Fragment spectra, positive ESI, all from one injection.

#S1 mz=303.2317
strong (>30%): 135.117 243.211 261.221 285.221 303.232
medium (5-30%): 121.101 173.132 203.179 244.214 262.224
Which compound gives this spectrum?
Composition C20H31O2+; not identified further. tR 853 s.

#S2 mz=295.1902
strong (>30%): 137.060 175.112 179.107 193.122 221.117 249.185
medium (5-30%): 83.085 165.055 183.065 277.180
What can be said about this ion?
Composition C17H27O4+; not identified further. tR 855 s.

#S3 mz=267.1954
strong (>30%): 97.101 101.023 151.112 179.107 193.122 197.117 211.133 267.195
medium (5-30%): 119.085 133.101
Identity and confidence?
Composition C16H27O3+; not identified further. tR 858 s.

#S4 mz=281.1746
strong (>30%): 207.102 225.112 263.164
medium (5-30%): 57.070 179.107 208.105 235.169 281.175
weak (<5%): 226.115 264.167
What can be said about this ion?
Composition C16H25O4+; not identified further. tR 863 s.

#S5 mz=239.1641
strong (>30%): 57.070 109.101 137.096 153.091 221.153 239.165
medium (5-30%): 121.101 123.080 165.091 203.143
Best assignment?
Ion C14H23O3+, likely [M+H]+ of C14H22O3; structure open. tR 864 s.

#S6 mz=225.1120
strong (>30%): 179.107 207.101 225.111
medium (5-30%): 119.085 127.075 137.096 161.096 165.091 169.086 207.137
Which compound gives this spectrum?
Composition C12H17O4+; not identified further. Co-elutes with S4, which gives this ion as a fragment: possibly formed in the source. tR 864 s.

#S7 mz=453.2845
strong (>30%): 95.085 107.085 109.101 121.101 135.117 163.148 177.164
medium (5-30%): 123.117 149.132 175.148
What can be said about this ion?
Composition C25H41O7+; not identified further. tR 867 s.

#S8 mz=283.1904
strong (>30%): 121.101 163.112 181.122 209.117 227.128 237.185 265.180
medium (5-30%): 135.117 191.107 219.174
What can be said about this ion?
Composition C16H27O4+; not identified further. tR 869 s.

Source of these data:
Sample origin: Ostreopsis
Mass spectrometer: LTQ Orbitrap Elite
Extract: PPL solid phase extraction at pH 8
Material: culture supernatant
Project: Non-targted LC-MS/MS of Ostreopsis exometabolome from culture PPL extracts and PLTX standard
Tags: Ostreopsis, DOM, exometabolome
Repository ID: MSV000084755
